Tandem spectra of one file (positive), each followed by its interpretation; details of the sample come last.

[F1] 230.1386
- 42.034|6 = C2H4N+
- 44.050|5 = C2H6N+
- 57.069|8 = C4H9+
- 62.060|6
- 66.033|4 = C4H4N+
- 71.085|10 = C5H11+
- 80.048|2 = C5H6N+
- 82.064|16 = C5H8N+
- 95.085|1
- 107.061|4 = C6H7N2+
- 124.087|36 = C6H10N3+
- 130.084|2
- 148.087|30 = C8H10N3+ (C4H6N2 lost)
- 148.137|1
- 149.081|11 = C7H9N4+ (C5H7N lost)
- 150.084|4
- 167.063|1
- 189.110|3
- 230.140|100 = C12H16N5+ precursor
Result: Composition C12H16N5+; not identified further. Class: Diazines.

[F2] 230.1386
- 42.034|12 = C2H4N+
- 58.065|4 = C3H8N+
- 59.061|4 = C2H7N2+
- 80.049|4 = C5H6N+
- 107.060|12 = C6H7N2+
- 108.067|1
- 124.087|38 = C6H10N3+
- 148.086|11 = C8H10N3+ (C4H6N2 lost)
- 149.079|3
- 189.112|7 = C10H13N4+ (C2H3N lost)
- 230.140|100 = C12H16N5+ precursor
Result: Composition C12H16N5+; not identified further.

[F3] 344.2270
- 45.035|45 = C2H5O+
- 45.045|45
- 58.066|15
- 89.060|79 = C4H9O2+
- 133.085|100 = C6H13O3+
- 165.111|9 = C7H17O4+
- 210.182|5
- 221.135|4
- 225.231|6
- 227.202|4
- 243.976|6
- 283.170|5
- 283.256|4
- 284.144|5
- 300.263|6
- 327.196|6
Result: [M+NH4]+ of C14H30O8: heptaethylene glycol, OCCOCCOCCOCCOCCOCCOCCO. Class: Organooxygen compounds.
Possible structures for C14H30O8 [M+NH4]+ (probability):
  heptaethylene glycol, OCCOCCOCCOCCOCCOCCOCCO: 0.95
  not listed: 0.05

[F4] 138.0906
- 42.034|13 = C2H4N+ (C6H8O lost)
- 43.018|6 = C2H3O+ (C6H9N lost)
- 67.056|4 = C5H7+ (C3H5NO lost)
- 79.054|15 = C6H7+ (C2H5NO lost)
- 80.057|3
- 81.032|5
- 81.057|4
- 83.060|4
- 93.069|9 = C7H9+ (CH3NO lost)
- 95.073|14
- 110.094|6
- 120.082|8 = C8H10N+ (H2O lost)
- 121.089|100
- 123.064|8
- 138.090|93 = C8H12NO+ precursor
Result: C8H12NO+; most likely C8H11NO as [M+H]+. No structure assigned.
Possible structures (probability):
  2,4,6-Trimethylpyridine 1-oxide, Cc1cc(C)[n+]([O-])c(C)c1 as [M+H]+: 0.25
  1-hydroxy-2,4,5-trimethylpyridin-1-ium, Cc1cc(C)[n+](O)cc1C as [M]+: 0.13
  1-hydroxy-2,3,6-trimethylpyridin-1-ium, Cc1ccc(C)[n+](O)c1C as [M]+: 0.09
  1-hydroxy-2,3,4-trimethylpyridin-1-ium, Cc1cc[n+](O)c(C)c1C as [M]+: 0.07
  2,3,5-trimethyl-1-oxidopyridin-1-ium, Cc1cc(C)c(C)[n+]([O-])c1 as [M+H]+: 0.04
  not listed: 0.42

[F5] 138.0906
- 67.055|3 = C5H7+ (C3H5NO lost)
- 69.070|6 = C5H9+ (C3H3NO lost)
- 77.035|2
- 79.054|4 = C6H7+ (C2H5NO lost)
- 91.054|3 = C7H7+ (CH5NO lost)
- 93.071|6 = C7H9+ (CH3NO lost)
- 94.064|2 = C6H8N+ (C2H4O lost)
- 95.072|16
- 96.079|4 = C6H10N+ (C2H2O lost)
- 102.042|1
- 110.096|14 = C7H12N+ (CO lost)
- 120.079|2
- 121.089|38
- 122.058|5 = C7H8NO+ (CH4 lost)
- 122.086|3
- 123.067|4
- 136.077|2
- 138.091|100 = C8H12NO+ precursor
Result: C8H12NO+; most likely C8H11NO as [M+H]+. No structure assigned.
Possible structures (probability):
  2,4,6-Trimethylpyridine 1-oxide, Cc1cc(C)[n+]([O-])c(C)c1 as [M+H]+: 0.25
  1-hydroxy-2,4,5-trimethylpyridin-1-ium, Cc1cc(C)[n+](O)cc1C as [M]+: 0.13
  1-hydroxy-2,3,6-trimethylpyridin-1-ium, Cc1ccc(C)[n+](O)c1C as [M]+: 0.09
  1-hydroxy-2,3,4-trimethylpyridin-1-ium, Cc1cc[n+](O)c(C)c1C as [M]+: 0.07
  2,3,5-trimethyl-1-oxidopyridin-1-ium, Cc1cc(C)c(C)[n+]([O-])c1 as [M+H]+: 0.04
  not listed: 0.42

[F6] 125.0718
- 40.018|12 = C2H2N+ (C4H7NO lost)
- 41.039|15 = C3H5+ (C3H4N2O lost)
- 42.035|100 = C2H4N+ (C4H5NO lost)
- 43.018|12 = C2H3O+ (C4H6N2 lost)
- 44.014|11 = CH2NO+ (C5H7N lost)
- 56.049|4
- 57.034|19 = C3H5O+ (C3H4N2 lost)
- 69.045|4
- 79.054|8
- 80.059|31
- 83.060|7 = C4H7N2+ (C2H2O lost)
- 84.045|65 = C4H6NO+ (C2H3N lost)
- 97.076|7 = C5H9N2+ (CO lost)
- 107.062|9 = C6H7N2+ (H2O lost)
- 108.057|8
- 110.080|12
- 123.052|10
Result: Composition C6H9N2O+; not identified further.

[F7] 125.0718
- 41.039|7 = C3H5+ (C3H4N2O lost)
- 42.035|100 = C2H4N+ (C4H5NO lost)
- 43.018|21 = C2H3O+ (C4H6N2 lost)
- 43.035|14
- 66.034|10 = C4H4N+ (C2H5NO lost)
- 68.012|15 = C3H2NO+ (C3H7N lost)
- 77.039|9
- 84.043|89 = C4H6NO+ (C2H3N lost)
- 107.060|7 = C6H7N2+ (H2O lost)
Result: Composition C6H9N2O+; not identified further.

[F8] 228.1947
- 55.055|60 = C4H7+
- 67.054|12 = C5H7+
- 81.069|21 = C6H9+
- 83.086|100 = C6H11+
- 85.065|64 = C5H9O+
- 95.086|93 = C7H11+
- 97.098|36
- 109.101|58 = C8H13+
- 119.083|43
- 120.082|29 = C8H10N+
- 135.109|36
- 138.126|49
- 168.811|16
- 195.155|14
- 210.086|8
- 210.106|5
- 210.203|24
Result: Composition C13H26NO2+; not identified further.

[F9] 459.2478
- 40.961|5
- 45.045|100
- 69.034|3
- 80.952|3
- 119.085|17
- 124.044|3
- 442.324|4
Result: No confident match or formula.

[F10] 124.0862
- 42.035|67 = C2H4N+ (C4H6N2 lost)
- 66.034|4 = C4H4N+ (C2H6N2 lost)
- 80.057|4
- 83.060|42 = C4H7N2+ (C2H3N lost)
- 84.087|2
- 107.061|7 = C6H7N2+ (NH3 lost)
- 124.087|100 = C6H10N3+ precursor
Result: Composition C6H10N3+; not identified further. May be an in-source fragment.

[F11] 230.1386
- 42.034|1 = C2H4N+
- 43.037|1
- 44.049|6 = C2H6N+
- 66.033|2 = C4H4N+
- 82.065|7 = C5H8N+
- 83.062|4 = C4H7N2+
- 98.058|3
- 107.059|8 = C6H7N2+
- 124.086|15 = C6H10N3+
- 124.120|1
- 148.087|10 = C8H10N3+ (C4H6N2 lost)
- 149.079|3
- 172.084|3
- 188.952|1
- 189.113|19 = C10H13N4+ (C2H3N lost)
- 189.177|1
- 201.980|1
- 212.167|2
- 230.138|100 = C12H16N5+ precursor
Result: Composition C12H16N5+; not identified further.

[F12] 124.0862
- 42.035|75 = C2H4N+ (C4H6N2 lost)
- 66.035|10 = C4H4N+ (C2H6N2 lost)
- 79.052|3
- 83.060|65 = C4H7N2+ (C2H3N lost)
- 107.059|10 = C6H7N2+ (NH3 lost)
- 107.073|5
- 124.087|100 = C6H10N3+ precursor
Result: Composition C6H10N3+; not identified further. May be an in-source fragment.

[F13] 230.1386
- 42.034|9 = C2H4N+
- 43.054|2 = C3H7+
- 44.049|4 = C2H6N+
- 56.056|1
- 59.056|1
- 92.051|1
- 107.061|11 = C6H7N2+
- 124.088|32 = C6H10N3+
- 147.090|1
- 148.083|14
- 148.109|6
- 149.081|4 = C7H9N4+ (C5H7N lost)
- 172.086|2 = C10H10N3+ (C2H6N2 lost)
- 189.110|3
- 230.138|100 = C12H16N5+ precursor
Result: Composition C12H16N5+; not identified further. Class: Diazines.

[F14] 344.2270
- 45.034|81 = C2H5O+
- 45.044|49
- 89.060|100 = C4H9O2+
- 115.053|4
- 133.086|30 = C6H13O3+
- 177.111|15 = C8H17O4+
- 210.183|16 = C13H24NO+
- 227.208|9
- 239.150|12 = C10H23O6+
- 298.304|3
Result: [M+NH4]+ of C14H30O8: heptaethylene glycol, OCCOCCOCCOCCOCCOCCOCCO.
Possible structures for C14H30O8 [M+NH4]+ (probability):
  heptaethylene glycol, OCCOCCOCCOCCOCCOCCOCCO: 0.96
  not listed: 0.04

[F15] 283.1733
- 45.034|100 = C2H5O+
- 81.070|7 = C6H9+
- 85.101|3
- 89.060|81 = C4H9O2+
- 133.082|7
- 163.109|4
- 177.086|11
- 195.170|3
- 200.119|6
Result: [M+H]+ of C12H26O7: Hexaethylene glycol, OCCOCCOCCOCCOCCOCCO.
Possible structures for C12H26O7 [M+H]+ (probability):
  Hexaethylene glycol, OCCOCCOCCOCCOCCOCCO: 0.95
  not listed: 0.05

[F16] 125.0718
- 41.038|3
- 42.034|100 = C2H4N+ (C4H5NO lost)
- 49.948|14
- 53.039|11 = C4H5+ (C2H4N2O lost)
- 56.050|27 = C3H6N+ (C3H3NO lost)
- 71.048|7 = C4H7O+ (C2H2N2 lost)
- 77.039|10
- 79.054|8
- 80.048|10 = C5H6N+ (CH3NO lost)
- 83.923|5
- 84.045|78 = C4H6NO+ (C2H3N lost)
- 84.063|35
- 84.080|31
- 97.076|3
- 107.062|10 = C6H7N2+ (H2O lost)
- 125.074|23
Result: Composition C6H9N2O+; not identified further.

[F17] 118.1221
- 44.050|63 = C2H6N+ (C4H10O lost)
- 45.034|29 = C2H5O+ (C4H11N lost)
- 46.065|7 = C2H8N+ (C4H8O lost)
- 58.066|100 = C3H8N+ (C3H8O lost)
- 59.074|69
- 72.081|55 = C4H10N+ (C2H6O lost)
- 74.097|44 = C4H12N+ (C2H4O lost)
- 100.112|57 = C6H14N+ (H2O lost)
- 118.122|32 = C6H16NO+ precursor
Result: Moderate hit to N,N-Diethylethanolamine, CCN(CC)CCO; C6H15NO as [M+H]+. The formula is firmer than the structure.

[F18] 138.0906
- 42.033|4 = C2H4N+ (C6H8O lost)
- 43.018|9 = C2H3O+ (C6H9N lost)
- 77.038|2
- 79.054|7 = C6H7+ (C2H5NO lost)
- 81.057|4
- 82.065|3
- 93.033|7 = C6H5O+ (C2H7N lost)
- 93.054|4
- 93.069|5 = C7H9+ (CH3NO lost)
- 95.073|11
- 96.079|5
- 98.060|4 = C5H8NO+ (C3H4 lost)
- 108.080|3
- 110.091|5
- 120.054|2
- 120.080|17 = C8H10N+ (H2O lost)
- 121.089|70
- 122.061|6 = C7H8NO+ (CH4 lost)
- 123.064|2
- 136.070|2
- 138.091|100 = C8H12NO+ precursor
Result: C8H12NO+; most likely C8H11NO as [M+H]+. No structure assigned.
Possible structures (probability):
  2,4,6-Trimethylpyridine 1-oxide, Cc1cc(C)[n+]([O-])c(C)c1 as [M+H]+: 0.25
  1-hydroxy-2,4,5-trimethylpyridin-1-ium, Cc1cc(C)[n+](O)cc1C as [M]+: 0.13
  1-hydroxy-2,3,6-trimethylpyridin-1-ium, Cc1ccc(C)[n+](O)c1C as [M]+: 0.09
  1-hydroxy-2,3,4-trimethylpyridin-1-ium, Cc1cc[n+](O)c(C)c1C as [M]+: 0.07
  2,3,5-trimethyl-1-oxidopyridin-1-ium, Cc1cc(C)c(C)[n+]([O-])c1 as [M+H]+: 0.04
  not listed: 0.42

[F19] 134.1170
- 45.035|7 = C2H5O+ (C4H11NO lost)
- 58.066|5 = C3H8N+ (C3H8O2 lost)
- 64.927|24
- 77.038|7
- 86.097|100 = C5H12N+ (CH4O2 lost)
- 88.076|11 = C4H10NO+ (C2H6O lost)
- 116.048|6
- 134.115|5
Result: C6H16NO2+; most likely C6H15NO2 as [M+H]+. No structure assigned.

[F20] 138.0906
- 41.040|6 = C3H5+ (C5H7NO lost)
- 43.017|2
- 67.056|15 = C5H7+ (C3H5NO lost)
- 80.049|6 = C5H6N+ (C3H6O lost)
- 94.066|6 = C6H8N+ (C2H4O lost)
- 95.049|3 = C6H7O+ (C2H5N lost)
- 95.070|2
- 96.081|9 = C6H10N+ (C2H2O lost)
- 105.068|2
- 106.065|3 = C7H8N+ (CH4O lost)
- 108.063|6
- 110.094|3
- 121.089|62
- 123.067|7
- 138.091|100 = C8H12NO+ precursor
Result: Composition C8H12NO+; not identified further.
Possible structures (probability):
  1-hydroxy-2,3,4-trimethylpyridin-1-ium, Cc1cc[n+](O)c(C)c1C as [M]+: 0.14
  1-hydroxy-2,3,6-trimethylpyridin-1-ium, Cc1ccc(C)[n+](O)c1C as [M]+: 0.11
  1-hydroxy-2,4,6-trimethylpyridin-1-ium, Cc1cc(C)[n+](O)c(C)c1 as [M]+: 0.10
  1-hydroxy-3,4,5-trimethylpyridin-1-ium, Cc1c[n+](O)cc(C)c1C as [M]+: 0.09
  2,4,5-trimethyl-1-oxidopyridin-1-ium, Cc1cc(C)[n+]([O-])cc1C as [M+H]+: 0.04
  not listed: 0.52

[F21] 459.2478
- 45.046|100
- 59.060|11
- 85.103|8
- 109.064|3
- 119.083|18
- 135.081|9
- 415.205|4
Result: Not annotated.

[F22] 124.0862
- 42.034|66 = C2H4N+ (C4H6N2 lost)
- 66.032|6 = C4H4N+ (C2H6N2 lost)
- 67.019|2
- 83.060|59 = C4H7N2+ (C2H3N lost)
- 107.058|5
- 124.086|100 = C6H10N3+ precursor
Result: Composition C6H10N3+; not identified further. May be an in-source fragment.

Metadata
Sample origin: Homo sapiens
MS platform: 6545 Q-TOF LC/MS
Data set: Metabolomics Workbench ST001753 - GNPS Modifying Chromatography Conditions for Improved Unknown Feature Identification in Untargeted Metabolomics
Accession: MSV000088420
